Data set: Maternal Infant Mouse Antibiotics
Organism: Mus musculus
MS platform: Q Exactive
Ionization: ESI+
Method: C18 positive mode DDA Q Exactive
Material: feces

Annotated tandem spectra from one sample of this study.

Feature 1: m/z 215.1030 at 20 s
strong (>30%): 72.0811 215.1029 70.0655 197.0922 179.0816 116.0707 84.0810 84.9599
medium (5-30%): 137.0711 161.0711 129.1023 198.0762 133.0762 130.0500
Likely formula C9H14N2O4 ([M+H]+, ion C9H15N2O4+). Confidence 0.83.
Fragment ions: m/z 215.1029 C9H15N2O4+ (precursor); m/z 198.0762 C9H12NO4+ (NH3 lost); m/z 197.0922 C9H13N2O3+ (H2O lost); m/z 179.0816 C9H11N2O2+ (2 H2O lost); m/z 161.0711 C9H9N2O+ (3 H2O lost); m/z 137.0711 C7H9N2O+ (C2H6O3 lost); m/z 133.0762 C8H9N2+ (CH6O4 lost); m/z 130.0500 C5H8NO3+ (C4H7NO lost); m/z 129.1023 C6H13N2O+ (C3H2O3 lost); m/z 116.0707 C5H10NO2+ (C4H5NO2 lost); m/z 84.0810 C5H10N+; m/z 72.0811 C4H10N+; m/z 70.0655 C4H8N+

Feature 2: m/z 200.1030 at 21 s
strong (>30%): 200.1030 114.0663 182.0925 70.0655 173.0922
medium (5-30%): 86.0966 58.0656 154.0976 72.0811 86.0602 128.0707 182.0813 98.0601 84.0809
Composition C8H14N3O3+; not identified further. Confidence 0.99.
Fragment ions: m/z 200.1030 C8H14N3O3+ (precursor); m/z 182.0925 C8H12N3O2+ (H2O lost); m/z 173.0922 C7H13N2O3+ (HCN lost); m/z 154.0976 C7H12N3O+ (CH2O2 lost); m/z 128.0707 C6H10NO2+ (C2H4N2O lost); m/z 114.0663 C4H8N3O+ (C4H6O2 lost); m/z 98.0601 C5H8NO+; m/z 86.0966 C5H12N+; m/z 86.0602 C4H8NO+; m/z 84.0809 C5H10N+; m/z 72.0811 C4H10N+; m/z 70.0655 C4H8N+; m/z 58.0656 C3H8N+

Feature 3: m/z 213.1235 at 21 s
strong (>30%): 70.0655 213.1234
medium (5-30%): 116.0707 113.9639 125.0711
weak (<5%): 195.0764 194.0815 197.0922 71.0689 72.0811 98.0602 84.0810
Composition C10H17N2O3+; not identified further. Confidence 1.00.
Fragment ions: m/z 213.1234 C10H17N2O3+ (precursor); m/z 125.0711 C6H9N2O+ (C4H8O2 lost); m/z 116.0707 C5H10NO2+ (C5H7NO lost); m/z 70.0655 C4H8N+

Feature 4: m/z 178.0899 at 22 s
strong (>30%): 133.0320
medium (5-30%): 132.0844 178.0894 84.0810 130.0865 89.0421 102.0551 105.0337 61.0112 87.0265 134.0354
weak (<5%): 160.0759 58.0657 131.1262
Likely formula C7H15NO2S ([M+H]+, ion C7H16NO2S+). Confidence 0.98.
Chance of each structure for C7H15NO2S [M+H]+: 2-(dimethylamino)-4-methylsulfanylbutanoic acid, CSCCC(C(=O)O)N(C)C: 0.35; 2-(ethylamino)-4-methylsulfanylbutanoic acid, CCNC(CCSC)C(=O)O: 0.06; none of these: 0.59
Fragment ions: m/z 178.0894 C7H16NO2S+ (precursor); m/z 133.0320 C5H9O2S+ (C2H7N lost); m/z 132.0844 C6H14NS+ (CH2O2 lost); m/z 130.0865 C6H12NO2+ (CH4S lost); m/z 102.0551 C4H8NO2+ (C3H8S lost); m/z 89.0421 C4H9S+ (C3H7NO2 lost); m/z 87.0265 C4H7S+ (C3H9NO2 lost); m/z 84.0810 C5H10N+ (C2H6O2S lost); m/z 61.0112 C2H5S+; m/z 58.0657 C3H8N+

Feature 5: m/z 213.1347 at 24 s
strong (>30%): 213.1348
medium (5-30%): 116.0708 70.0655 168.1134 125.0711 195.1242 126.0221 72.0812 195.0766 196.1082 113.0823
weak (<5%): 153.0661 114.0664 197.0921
Composition C9H17N4O2+; not identified further. Confidence 1.00.
Fragment ions: m/z 213.1348 C9H17N4O2+ (precursor); m/z 196.1082 C9H14N3O2+ (NH3 lost); m/z 195.1242 C9H15N4O+ (H2O lost); m/z 168.1134 C8H14N3O+ (CH3NO lost); m/z 153.0661 C7H9N2O2+ (C2H8N2 lost); m/z 125.0711 C6H9N2O+ (C3H8N2O lost); m/z 116.0708 C5H10NO2+ (C4H7N3 lost); m/z 114.0664 C4H8N3O+ (C5H9NO lost); m/z 113.0823 C4H9N4+; m/z 72.0812 C4H10N+; m/z 70.0655 C4H8N+

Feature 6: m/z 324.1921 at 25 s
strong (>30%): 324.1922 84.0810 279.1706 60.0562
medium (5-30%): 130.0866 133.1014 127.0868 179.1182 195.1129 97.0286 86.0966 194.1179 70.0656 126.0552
Ion formula probably C16H26N3O4+. Confidence 0.78.
Fragment ions: m/z 324.1922 C16H26N3O4+ (precursor); m/z 279.1706 C15H23N2O3+ (CH3NO lost); m/z 195.1129 C10H15N2O2+; m/z 194.1179 C11H16NO2+; m/z 179.1182 C10H15N2O+; m/z 133.1014 C10H13+; m/z 130.0866 C6H12NO2+; m/z 127.0868 C6H11N2O+; m/z 126.0552 C6H8NO2+; m/z 97.0286 C5H5O2+; m/z 86.0966 C5H12N+; m/z 84.0810 C5H10N+; m/z 70.0656 C4H8N+

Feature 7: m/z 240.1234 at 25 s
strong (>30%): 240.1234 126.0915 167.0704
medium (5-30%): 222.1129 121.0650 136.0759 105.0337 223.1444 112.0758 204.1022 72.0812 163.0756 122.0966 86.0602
Likely formula C12H17NO4 ([M+H]+, ion C12H18NO4+). Confidence 0.88.
Chance of each structure for C12H17NO4 [M+H]+: CC(CO)NC(Cc1ccc(O)cc1)C(=O)O: 0.12; 3-(4-hydroxyphenyl)-2-(2-hydroxypropylamino)propanoic acid, CC(O)CNC(Cc1ccc(O)cc1)C(=O)O: 0.05; none of these: 0.83
Fragment ions: m/z 240.1234 C12H18NO4+ (precursor); m/z 222.1129 C12H16NO3+ (H2O lost); m/z 204.1022 C12H14NO2+ (2 H2O lost); m/z 167.0704 C9H11O3+ (C3H7NO lost); m/z 163.0756 C10H11O2+ (C2H7NO2 lost); m/z 136.0759 C8H10NO+; m/z 126.0915 C7H12NO+; m/z 122.0966 C8H12N+; m/z 121.0650 C8H9O+; m/z 112.0758 C6H10NO+; m/z 105.0337 C7H5O+; m/z 86.0602 C4H8NO+; m/z 72.0812 C4H10N+

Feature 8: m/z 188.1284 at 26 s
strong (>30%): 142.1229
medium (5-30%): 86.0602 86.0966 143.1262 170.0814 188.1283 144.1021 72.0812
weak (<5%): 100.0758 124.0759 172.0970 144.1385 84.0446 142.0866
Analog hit: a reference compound | CC(CO)N1CC(O)CC1C(=O)O | [M+H]+ | delta -1.9793 | +CH2 -O. 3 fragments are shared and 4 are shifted. Formula C9H17NO3, [M+H]+. The formula is firmer than the structure.
Fragment ions: m/z 188.1283 C9H18NO3+ (precursor); m/z 172.0970 C8H14NO3+ (CH4 lost); m/z 144.1385 C8H18NO+ (CO2 lost); m/z 144.1021 C7H14NO2+ (C2H4O lost); m/z 142.1229 C8H16NO+ (CH2O2 lost); m/z 86.0602 C4H8NO+

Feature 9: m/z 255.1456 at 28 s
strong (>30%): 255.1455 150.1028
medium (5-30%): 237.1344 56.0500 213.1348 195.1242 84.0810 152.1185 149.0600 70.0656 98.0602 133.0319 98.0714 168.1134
Ion formula probably C11H19N4O3+. Confidence 0.84.
Fragment ions: m/z 255.1455 C11H19N4O3+ (precursor); m/z 237.1344 C11H17N4O2+ (H2O lost); m/z 213.1348 C9H17N4O2+ (C2H2O lost); m/z 195.1242 C9H15N4O+ (C2H4O2 lost); m/z 168.1134 C8H14N3O+ (C3H5NO2 lost); m/z 152.1185 C8H14N3+; m/z 150.1028 C8H12N3+; m/z 149.0600 C9H9O2+; m/z 98.0714 C4H8N3+; m/z 98.0602 C5H8NO+; m/z 84.0810 C5H10N+; m/z 70.0656 C4H8N+; m/z 56.0500 C3H6N+

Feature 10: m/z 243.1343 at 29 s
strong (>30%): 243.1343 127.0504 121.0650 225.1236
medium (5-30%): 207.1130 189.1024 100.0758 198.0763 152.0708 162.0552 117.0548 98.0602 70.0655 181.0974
Composition C11H19N2O4+; not identified further. Confidence 0.98.
Fragment ions: m/z 243.1343 C11H19N2O4+ (precursor); m/z 225.1236 C11H17N2O3+ (H2O lost); m/z 207.1130 C11H15N2O2+ (2 H2O lost); m/z 198.0763 C9H12NO4+ (C2H7N lost); m/z 189.1024 C11H13N2O+ (3 H2O lost); m/z 181.0974 C9H13N2O2+ (C2H6O2 lost); m/z 162.0552 C9H8NO2+ (C2H11NO2 lost); m/z 152.0708 C8H10NO2+ (C3H9NO2 lost); m/z 127.0504 C5H7N2O2+; m/z 121.0650 C8H9O+; m/z 117.0548 C5H9O3+; m/z 100.0758 C5H10NO+; m/z 98.0602 C5H8NO+; m/z 70.0655 C4H8N+

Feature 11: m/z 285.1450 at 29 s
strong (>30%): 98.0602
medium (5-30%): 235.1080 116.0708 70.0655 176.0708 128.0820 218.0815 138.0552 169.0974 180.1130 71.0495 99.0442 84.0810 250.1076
Ion formula probably C13H21N2O5+. Confidence 0.59.
Fragment ions: m/z 250.1076 C13H16NO4+ (H2O + NH3 lost); m/z 235.1080 C12H15N2O3+ (CH6O2 lost); m/z 218.0815 C12H12NO3+ (CH9NO2 lost); m/z 176.0708 C10H10NO2+; m/z 169.0974 C8H13N2O2+; m/z 138.0552 C7H8NO2+; m/z 116.0708 C5H10NO2+; m/z 99.0442 C5H7O2+; m/z 98.0602 C5H8NO+; m/z 84.0810 C5H10N+; m/z 71.0495 C4H7O+; m/z 70.0655 C4H8N+

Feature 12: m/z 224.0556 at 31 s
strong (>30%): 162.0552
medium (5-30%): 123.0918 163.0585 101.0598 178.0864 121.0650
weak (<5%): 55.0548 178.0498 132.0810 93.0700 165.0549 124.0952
Likely formula C10H9NO5 ([M+H]+, ion C10H10NO5+). Confidence 0.82.
Chance of each structure for C10H9NO5 [M+H]+: 2,3-dihydro-3,5-dihydroxy-2-oxo-3-indoleacetic acid, O=C(O)CC1(O)C(=O)Nc2ccc(O)cc21: 0.10; none of these: 0.90
Fragment ions: m/z 178.0498 C9H8NO3+ (CH2O2 lost); m/z 162.0552 C9H8NO2+ (CH2O3 lost); m/z 121.0650 C8H9O+; m/z 55.0548 C4H7+

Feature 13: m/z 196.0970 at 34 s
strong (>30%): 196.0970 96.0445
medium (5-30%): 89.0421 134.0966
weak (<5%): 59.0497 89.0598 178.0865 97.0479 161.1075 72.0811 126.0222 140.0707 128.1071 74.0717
Composition C10H14NO3+; not identified further. Confidence 0.97.
Fragment ions: m/z 196.0970 C10H14NO3+ (precursor); m/z 178.0865 C10H12NO2+ (H2O lost); m/z 134.0966 C9H12N+ (CH2O3 lost); m/z 96.0445 C5H6NO+; m/z 89.0598 C4H9O2+; m/z 72.0811 C4H10N+; m/z 59.0497 C3H7O+

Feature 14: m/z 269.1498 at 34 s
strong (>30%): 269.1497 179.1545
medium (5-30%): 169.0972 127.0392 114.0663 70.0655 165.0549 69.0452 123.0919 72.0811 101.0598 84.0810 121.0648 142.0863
Composition C13H21N2O4+; not identified further. Confidence 0.91.
Fragment ions: m/z 269.1497 C13H21N2O4+ (precursor); m/z 179.1545 C11H19N2+ (C2H2O4 lost); m/z 169.0972 C8H13N2O2+; m/z 165.0549 C9H9O3+; m/z 142.0863 C7H12NO2+; m/z 127.0392 C6H7O3+; m/z 123.0919 C7H11N2+; m/z 121.0648 C8H9O+; m/z 101.0598 C5H9O2+; m/z 84.0810 C5H10N+; m/z 72.0811 C4H10N+; m/z 70.0655 C4H8N+; m/z 69.0452 C3H5N2+

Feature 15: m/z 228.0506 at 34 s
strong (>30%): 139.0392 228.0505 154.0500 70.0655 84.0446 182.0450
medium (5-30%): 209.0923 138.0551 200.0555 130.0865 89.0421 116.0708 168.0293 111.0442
Likely formula C9H9NO6 ([M+H]+, ion C9H10NO6+). Confidence 0.73.
Fragment ions: m/z 228.0505 C9H10NO6+ (precursor); m/z 200.0555 C8H10NO5+ (CO lost); m/z 182.0450 C8H8NO4+ (CH2O2 lost); m/z 168.0293 C7H6NO4+ (C2H4O2 lost); m/z 154.0500 C7H8NO3+ (C2H2O3 lost); m/z 139.0392 C7H7O3+ (C2H3NO3 lost); m/z 138.0551 C7H8NO2+ (C2H2O4 lost); m/z 111.0442 C6H7O2+; m/z 84.0446 C4H6NO+

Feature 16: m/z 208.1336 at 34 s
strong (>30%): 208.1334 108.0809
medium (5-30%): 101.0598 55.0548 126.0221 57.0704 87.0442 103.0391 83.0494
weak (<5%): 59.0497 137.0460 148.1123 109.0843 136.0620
Composition C12H18NO2+; not identified further. Confidence 1.00.
Fragment ions: m/z 208.1334 C12H18NO2+ (precursor); m/z 148.1123 C10H14N+ (C2H4O2 lost); m/z 108.0809 C7H10N+; m/z 101.0598 C5H9O2+; m/z 87.0442 C4H7O2+; m/z 83.0494 C5H7O+; m/z 59.0497 C3H7O+; m/z 57.0704 C4H9+; m/z 55.0548 C4H7+

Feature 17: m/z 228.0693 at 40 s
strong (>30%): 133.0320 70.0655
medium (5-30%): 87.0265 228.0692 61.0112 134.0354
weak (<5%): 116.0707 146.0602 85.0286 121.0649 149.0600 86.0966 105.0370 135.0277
Ion formula probably C10H14NO3S+. Confidence 0.70.
Chance of each structure for C10H14NO3S [M]+: CSCCC(C(=O)O)[n+]1cccc(O)c1 (in silico): 0.17; none of these: 0.83
Fragment ions: m/z 228.0692 C10H14NO3S+ (precursor); m/z 133.0320 C5H9O2S+ (C5H5NO lost); m/z 116.0707 C5H10NO2+; m/z 87.0265 C4H7S+; m/z 70.0655 C4H8N+; m/z 61.0112 C2H5S+

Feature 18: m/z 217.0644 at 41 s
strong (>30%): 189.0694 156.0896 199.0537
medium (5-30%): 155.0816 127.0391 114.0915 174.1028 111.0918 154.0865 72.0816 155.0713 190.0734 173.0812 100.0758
Likely formula C8H12N2O3S ([M+H]+, ion C8H13N2O3S+). Confidence 0.76.
Fragment ions: m/z 199.0537 C8H11N2O2S+ (H2O lost); m/z 189.0694 C7H13N2O2S+ (CO lost); m/z 155.0816 C7H11N2O2+ (CH2OS lost); m/z 155.0713 C8H11O3+ (H2N2S lost); m/z 154.0865 C8H12NO2+ (HNOS lost); m/z 127.0391 C6H7O3+ (C2H6N2S lost); m/z 114.0915 C6H12NO+; m/z 111.0918 C6H11N2+; m/z 100.0758 C5H10NO+; m/z 72.0816 C4H10N+

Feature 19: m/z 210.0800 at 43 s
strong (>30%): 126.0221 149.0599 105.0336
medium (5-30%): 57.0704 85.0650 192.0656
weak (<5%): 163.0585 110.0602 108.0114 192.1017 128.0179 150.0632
Likely formula C7H15NO4S ([M+H]+, ion C7H16NO4S+). Confidence 0.96.
Chance of each structure for C7H15NO4S [M+H]+: Tau-C5:0, CCCCC(=O)NCCS(=O)(=O)O (in silico): 0.06; CC(C)CC(=O)NCCS(=O)(=O)O (in silico): 0.05; none of these: 0.89
Fragment ions: m/z 126.0221 C2H8NO3S+ (C5H8O lost); m/z 110.0602 C6H8NO+; m/z 105.0336 C7H5O+; m/z 85.0650 C5H9O+; m/z 57.0704 C4H9+

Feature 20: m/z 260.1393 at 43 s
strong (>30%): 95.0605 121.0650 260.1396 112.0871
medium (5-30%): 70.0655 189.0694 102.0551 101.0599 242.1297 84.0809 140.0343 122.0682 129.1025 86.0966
Likely formula C14H17N3O2 ([M+H]+, ion C14H18N3O2+). Confidence 0.98.
Chance of each structure for C14H17N3O2 [M+H]+: O=C(CCc1ccccc1O)NCCc1cnc[nH]1: 0.19; none of these: 0.81
Fragment ions: m/z 260.1396 C14H18N3O2+ (precursor); m/z 242.1297 C14H16N3O+ (H2O lost); m/z 129.1025 C6H13N2O+; m/z 121.0650 C8H9O+; m/z 112.0871 C5H10N3+; m/z 102.0551 C4H8NO2+; m/z 101.0599 C5H9O2+; m/z 95.0605 C5H7N2+; m/z 86.0966 C5H12N+; m/z 84.0809 C5H10N+; m/z 70.0655 C4H8N+

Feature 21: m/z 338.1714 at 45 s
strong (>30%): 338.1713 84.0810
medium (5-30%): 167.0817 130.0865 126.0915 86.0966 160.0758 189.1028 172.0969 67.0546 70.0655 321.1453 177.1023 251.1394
Ion formula probably C16H24N3O5+. Confidence 0.72.
Fragment ions: m/z 338.1713 C16H24N3O5+ (precursor); m/z 321.1453 C16H21N2O5+ (NH3 lost); m/z 251.1394 C13H19N2O3+ (C3H5NO2 lost); m/z 189.1028 C11H13N2O+; m/z 177.1023 C10H13N2O+; m/z 172.0969 C8H14NO3+; m/z 167.0817 C8H11N2O2+; m/z 160.0758 C10H10NO+; m/z 130.0865 C6H12NO2+; m/z 126.0915 C7H12NO+; m/z 86.0966 C5H12N+; m/z 84.0810 C5H10N+; m/z 70.0655 C4H8N+; m/z 67.0546 C5H7+

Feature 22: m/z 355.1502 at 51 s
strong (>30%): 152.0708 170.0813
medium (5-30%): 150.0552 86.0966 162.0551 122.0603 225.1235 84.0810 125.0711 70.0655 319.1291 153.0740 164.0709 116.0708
Likely formula C16H22N2O7 ([M+H]+, ion C16H23N2O7+). Confidence 0.79.
Fragment ions: m/z 319.1291 C16H19N2O5+ (2 H2O lost); m/z 225.1235 C11H17N2O3+; m/z 170.0813 C8H12NO3+; m/z 164.0709 C9H10NO2+; m/z 162.0551 C9H8NO2+; m/z 152.0708 C8H10NO2+; m/z 150.0552 C8H8NO2+; m/z 125.0711 C6H9N2O+; m/z 122.0603 C7H8NO+; m/z 116.0708 C5H10NO2+; m/z 86.0966 C5H12N+; m/z 84.0810 C5H10N+; m/z 70.0655 C4H8N+

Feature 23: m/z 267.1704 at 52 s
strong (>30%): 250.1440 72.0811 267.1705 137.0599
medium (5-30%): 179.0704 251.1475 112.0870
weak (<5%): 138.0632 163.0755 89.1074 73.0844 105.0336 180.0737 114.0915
Composition C14H23N2O3+; not identified further. Confidence 1.00.
Fragment ions: m/z 267.1705 C14H23N2O3+ (precursor); m/z 250.1440 C14H20NO3+ (NH3 lost); m/z 179.0704 C10H11O3+ (C4H12N2 lost); m/z 137.0599 C8H9O2+; m/z 72.0811 C4H10N+

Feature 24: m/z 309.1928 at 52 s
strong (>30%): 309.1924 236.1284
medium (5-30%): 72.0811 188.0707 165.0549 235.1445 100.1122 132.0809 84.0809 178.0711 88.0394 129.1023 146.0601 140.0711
C15H25N4O3+ fits the precursor and fragments; [M+H]+ of C15H24N4O3. Structure not assigned.
Fragment ions: m/z 309.1924 C15H25N4O3+ (precursor); m/z 236.1284 C13H18NO3+ (C2H7N3 lost); m/z 235.1445 C13H19N2O2+ (C2H6N2O lost); m/z 165.0549 C9H9O3+; m/z 146.0601 C9H8NO+; m/z 140.0711 C7H10NO2+; m/z 132.0809 C9H10N+; m/z 129.1023 C6H13N2O+; m/z 100.1122 C6H14N+; m/z 88.0394 C3H6NO2+; m/z 84.0809 C5H10N+; m/z 72.0811 C4H10N+

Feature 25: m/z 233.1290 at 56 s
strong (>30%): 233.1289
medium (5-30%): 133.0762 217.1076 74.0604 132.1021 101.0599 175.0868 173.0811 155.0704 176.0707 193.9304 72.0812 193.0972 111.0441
Composition C13H17N2O2+; not identified further. Possibly formed in the source. Confidence 0.91.
Fragment ions: m/z 233.1289 C13H17N2O2+ (precursor); m/z 193.0972 C10H13N2O2+ (C3H4 lost); m/z 176.0707 C10H10NO2+ (C3H7N lost); m/z 175.0868 C10H11N2O+ (C3H6O lost); m/z 133.0762 C8H9N2+; m/z 111.0441 C6H7O2+; m/z 101.0599 C5H9O2+; m/z 74.0604 C3H8NO+; m/z 72.0812 C4H10N+

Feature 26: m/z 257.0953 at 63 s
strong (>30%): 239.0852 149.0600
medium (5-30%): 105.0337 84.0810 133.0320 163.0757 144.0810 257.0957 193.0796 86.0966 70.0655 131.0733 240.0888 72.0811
Composition C11H17N2O3S+; not identified further. Confidence 0.97.
Fragment ions: m/z 257.0957 C11H17N2O3S+ (precursor); m/z 239.0852 C11H15N2O2S+ (H2O lost); m/z 193.0796 C10H13N2S+ (CH2O2 + H2O lost); m/z 163.0757 C10H11O2+ (CH6N2OS lost); m/z 149.0600 C9H9O2+; m/z 144.0810 C10H10N+; m/z 133.0320 C5H9O2S+; m/z 105.0337 C7H5O+; m/z 86.0966 C5H12N+; m/z 84.0810 C5H10N+; m/z 72.0811 C4H10N+; m/z 70.0655 C4H8N+

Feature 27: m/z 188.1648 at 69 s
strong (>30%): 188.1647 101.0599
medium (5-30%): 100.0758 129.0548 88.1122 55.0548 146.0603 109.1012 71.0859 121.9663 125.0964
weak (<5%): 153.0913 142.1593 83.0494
Likely formula C10H21NO2 ([M+H]+, ion C10H22NO2+). Confidence 0.97.
Fragment ions: m/z 188.1647 C10H22NO2+ (precursor); m/z 142.1593 C9H20N+ (CH2O2 lost); m/z 125.0964 C8H13O+ (C2H9NO lost); m/z 109.1012 C8H13+ (C2H9NO2 lost); m/z 101.0599 C5H9O2+ (C5H13N lost); m/z 100.0758 C5H10NO+ (C5H12O lost); m/z 88.1122 C5H14N+; m/z 83.0494 C5H7O+; m/z 71.0859 C5H11+; m/z 55.0548 C4H7+

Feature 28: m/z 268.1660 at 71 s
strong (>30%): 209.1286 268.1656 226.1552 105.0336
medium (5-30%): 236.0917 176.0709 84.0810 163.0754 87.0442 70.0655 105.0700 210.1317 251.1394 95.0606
Ion formula probably C13H22N3O3+. Confidence 0.84.
Fragment ions: m/z 268.1656 C13H22N3O3+ (precursor); m/z 251.1394 C13H19N2O3+ (NH3 lost); m/z 226.1552 C11H20N3O2+ (C2H2O lost); m/z 209.1286 C11H17N2O2+ (C2H5NO lost); m/z 176.0709 C10H10NO2+ (C3H12N2O lost); m/z 163.0754 C10H11O2+; m/z 105.0700 C8H9+; m/z 105.0336 C7H5O+; m/z 95.0606 C5H7N2+; m/z 87.0442 C4H7O2+; m/z 84.0810 C5H10N+; m/z 70.0655 C4H8N+

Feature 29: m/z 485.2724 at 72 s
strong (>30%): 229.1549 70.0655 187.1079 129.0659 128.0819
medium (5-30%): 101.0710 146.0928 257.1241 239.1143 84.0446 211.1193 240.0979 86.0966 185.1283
Composition C21H37N6O7+; not identified further. Confidence 0.99.
Fragment ions: m/z 257.1241 C10H17N4O4+; m/z 240.0979 C10H14N3O4+; m/z 239.1143 C10H15N4O3+; m/z 229.1549 C11H21N2O3+; m/z 211.1193 C9H15N4O2+; m/z 187.1079 C8H15N2O3+; m/z 185.1283 C9H17N2O2+; m/z 146.0928 C5H12N3O2+; m/z 129.0659 C5H9N2O2+; m/z 128.0819 C5H10N3O+; m/z 101.0710 C4H9N2O+; m/z 86.0966 C5H12N+; m/z 84.0446 C4H6NO+; m/z 70.0655 C4H8N+

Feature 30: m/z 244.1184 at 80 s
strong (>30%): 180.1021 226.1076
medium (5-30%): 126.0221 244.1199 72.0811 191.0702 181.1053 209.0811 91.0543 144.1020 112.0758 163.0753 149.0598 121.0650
Ion formula probably C11H18NO5+. Confidence 0.70.
Fragment ions: m/z 244.1199 C11H18NO5+ (precursor); m/z 226.1076 C11H16NO4+ (H2O lost); m/z 209.0811 C11H13O4+ (H2O + NH3 lost); m/z 191.0702 C11H11O3+ (2 H2O + NH3 lost); m/z 180.1021 C10H14NO2+ (CH2O2 + H2O lost); m/z 163.0753 C10H11O2+ (CH7NO3 lost); m/z 149.0598 C9H9O2+ (C2H9NO3 lost); m/z 144.1020 C7H14NO2+; m/z 121.0650 C8H9O+; m/z 112.0758 C6H10NO+; m/z 91.0543 C7H7+; m/z 72.0811 C4H10N+

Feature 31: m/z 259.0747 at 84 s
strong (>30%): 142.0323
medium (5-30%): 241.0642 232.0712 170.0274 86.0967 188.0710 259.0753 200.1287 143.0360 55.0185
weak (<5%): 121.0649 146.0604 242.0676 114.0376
Likely formula C10H14N2O4S ([M+H]+, ion C10H15N2O4S+). Confidence 0.90.
Fragment ions: m/z 259.0753 C10H15N2O4S+ (precursor); m/z 241.0642 C10H13N2O3S+ (H2O lost); m/z 170.0274 C7H8NO2S+ (C3H7NO2 lost); m/z 146.0604 C9H8NO+; m/z 142.0323 C6H8NOS+; m/z 121.0649 C8H9O+; m/z 114.0376 C5H8NS+; m/z 86.0967 C5H12N+; m/z 55.0185 C3H3O+

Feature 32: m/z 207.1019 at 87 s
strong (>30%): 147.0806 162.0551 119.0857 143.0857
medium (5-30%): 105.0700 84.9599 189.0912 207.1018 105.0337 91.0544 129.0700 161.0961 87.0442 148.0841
Composition C12H15O3+; not identified further. Confidence 1.00.
Chance of each structure for C12H14O3 [M+H]+: CC(=O)C=CC=CC=CC1CCC(=O)O1 (in silico): 0.06; 1,5,5a,6,7,8a,9,9a-octahydroazuleno[6,7-b]furan-2,8-dione, O=C1CC2CC3C(=O)CCC3CC=C2O1: 0.06; none of these: 0.88
Fragment ions: m/z 207.1018 C12H15O3+ (precursor); m/z 189.0912 C12H13O2+ (H2O lost); m/z 161.0961 C11H13O+ (CH2O2 lost); m/z 147.0806 C10H11O+ (C2H4O2 lost); m/z 143.0857 C11H11+ (CH2O2 + H2O lost); m/z 129.0700 C10H9+ (C2H6O3 lost); m/z 119.0857 C9H11+ (C3H4O3 lost); m/z 105.0700 C8H9+; m/z 105.0337 C7H5O+; m/z 91.0544 C7H7+; m/z 87.0442 C4H7O2+

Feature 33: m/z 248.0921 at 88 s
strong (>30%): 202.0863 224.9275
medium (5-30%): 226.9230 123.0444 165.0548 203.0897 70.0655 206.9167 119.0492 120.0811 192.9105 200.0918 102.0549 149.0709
Likely formula C13H13NO4 ([M+H]+, ion C13H14NO4+). Confidence 0.93.
Chance of each structure for C13H13NO4 [M+H]+: 2-(but-2-ynoylamino)-3-(4-hydroxyphenyl)propanoic acid, CC#CC(=O)NC(Cc1ccc(O)cc1)C(=O)O: 0.40; none of these: 0.60
Fragment ions: m/z 202.0863 C12H12NO2+ (CH2O2 lost); m/z 165.0548 C9H9O3+ (C4H5NO lost); m/z 123.0444 C7H7O2+; m/z 120.0811 C8H10N+; m/z 119.0492 C8H7O+; m/z 102.0549 C4H8NO2+; m/z 70.0655 C4H8N+
